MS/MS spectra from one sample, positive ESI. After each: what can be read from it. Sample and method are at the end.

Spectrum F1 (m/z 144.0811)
144.0809 100 precursor
117.0703 8 C9H9+ (HCN lost)
115.0548 4 C9H7+ (CH3N lost)
91.0549 2 C7H7+ (C3H3N lost)
117.0578 2 C8H7N+•
103.0542 1 C8H7+ (C2H3N lost)
Result: Ion formula C10H10N+; adduct and structure open. RT = 1367 s

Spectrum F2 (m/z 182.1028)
182.1029 100 precursor
164.0919 14 C6H14NO4+ (H2O lost)
69.0344 8 C4H5O+
129.0553 5 C6H9O3+ (2 H2O + NH3 lost)
85.0764 4
61.0294 3 C2H5O2+
70.0661 2 C4H8N+
99.0759 2
165.1030 2
83.0501 2 C5H7O+ (CH9NO4 lost)
Result: Likely formula C6H15NO5 ([M+H]+, ion C6H16NO5+). Likely class: Organooxygen compounds. RT = 997 s.
Candidates for C6H15NO5 [M+H]+, with the chance of each: Glucamine, NCC(O)C(O)C(O)C(O)CO: 0.47 | 4-aminohexane-1,2,3,5,6-pentol, NC(C(O)CO)C(O)C(O)CO: 0.04 | 1-(methylamino)pentane-1,2,3,4,5-pentol, CNC(O)C(O)C(O)C(O)CO: 0.03 | none of these: 0.46

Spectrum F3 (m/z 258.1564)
258.1564 100 precursor
199.1080 20 C9H15N2O3+ (CH5N3 lost)
98.0607 14 C5H8NO+
214.1300 13 C8H16N5O2+ (C2H4O lost)
155.0815 9 C7H11N2O2+
70.0660 5 C4H8N+
241.1297 4 C10H17N4O3+ (NH3 lost)
71.0499 4 C4H7O+
127.0872 4 C6H11N2O+
85.0406 4 C3H5N2O+
Result: Likely formula C10H19N5O3 ([M+H]+, ion C10H20N5O3+). RT = 1173 s.
Candidates for C10H19N5O3 [M+H]+, with the chance of each: CC(O)C1NC(=O)C(CCCNC(=N)N)NC1=O (in silico): 0.22 | none of these: 0.78

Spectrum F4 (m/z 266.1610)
266.1613 100 precursor
110.0718 73 C5H8N3+
129.1025 29 C6H13N2O+
249.1350 23 C12H17N4O2+ (NH3 lost)
84.0815 20 C5H10N+
248.1503 11 C12H18N5O+ (H2O lost)
83.0611 11 C4H7N2+
93.0455 9 C5H5N2+
82.0533 8
81.0453 6 C4H5N2+
Result: Ion formula C12H20N5O2+; adduct and structure open. Likely class: Carboxylic acids and derivatives. RT = 1153 s

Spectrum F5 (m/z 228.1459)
228.1456 100 precursor
169.0975 37 C8H13N2O2+ (CH5N3 lost)
98.0606 16 C5H8NO+
141.1023 10 C7H13N2O+ (C2H5N3O lost)
211.1194 9 C9H15N4O2+ (NH3 lost)
99.0557 8 C4H7N2O+
70.0661 4 C4H8N+
60.0565 2
75.9274 2
Result: Likely formula C9H17N5O2 ([M+H]+, ion C9H18N5O2+). Likely class: Carboxylic acids and derivatives. RT = 1140 s.
Candidates for C9H17N5O2 [M+H]+, with the chance of each: CC1NC(=O)C(CCCNC(=N)N)NC1=O (in silico): 0.15 | none of these: 0.85

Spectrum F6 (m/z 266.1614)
266.1614 100 precursor
110.0718 69 C5H8N3+
129.1026 29 C6H13N2O+
249.1351 29 C12H17N4O2+ (NH3 lost)
84.0815 23 C5H10N+
248.1507 13 C12H18N5O+ (H2O lost)
83.0612 10 C4H7N2+
82.0531 9
93.0456 6 C5H5N2+
81.0456 6 C4H5N2+
Result: Ion formula C12H20N5O2+; adduct and structure open. RT = 1085 s

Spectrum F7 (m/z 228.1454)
228.1457 100 precursor
169.0973 36 C8H13N2O2+ (CH5N3 lost)
98.0606 19 C5H8NO+
141.1021 11 C7H13N2O+ (C2H5N3O lost)
211.1196 9 C9H15N4O2+ (NH3 lost)
99.0559 8 C4H7N2O+
70.0659 4 C4H8N+
60.0564 2
71.0614 1 C3H7N2+
94.0633 1
Result: Likely formula C9H17N5O2 ([M+H]+, ion C9H18N5O2+). Likely class: Carboxylic acids and derivatives. RT = 1162 s.
Candidates for C9H17N5O2 [M+H]+, with the chance of each: CC1NC(=O)C(CCCNC(=N)N)NC1=O (in silico): 0.15 | none of these: 0.85

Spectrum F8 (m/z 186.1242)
169.0974 100 C8H13N2O2+ (NH3 lost)
186.1240 85 precursor
85.0404 43 C3H5N2O+
113.0350 18 C4H5N2O2+ (C4H11N lost)
84.0816 10 C5H10N+
141.1028 6 C7H13N2O+ (CH3NO lost)
Result: Ion formula C8H16N3O2+; adduct and structure open. Likely class: Carboxylic acids and derivatives. RT = 1026 s.
Candidates for C8H15N3O2 [M+H]+, with the chance of each: NCCCCC1NC(=O)CNC1=O: 0.34 | none of these: 0.66

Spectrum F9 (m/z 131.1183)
114.0918 100 C6H12NO+ (NH3 lost)
72.0816 55 C4H10N+ (C2H5NO lost)
131.1180 21 precursor
72.0452 9 C3H6NO+ (C3H9N lost)
Result: Likely formula C6H14N2O ([M+H]+, ion C6H15N2O+). Likely class: Carboximidic acids and derivatives. RT = 989 s.
Candidates for C6H14N2O [M+H]+, with the chance of each: N-acetylputrescine, CC(=O)NCCCCN: 0.50 | none of these: 0.50

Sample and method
Organism: Homo sapiens
Acquired on: Thermo Q Exactive HF hybrid Orbitrap
Sample: material: feces; clinical group: peanut allergic; time: infancy; chromatography: HILIC; SeQuant ZIC-pHILIC (150 x 2.1 mm,5um); allergic infant: Allergic infant
Title: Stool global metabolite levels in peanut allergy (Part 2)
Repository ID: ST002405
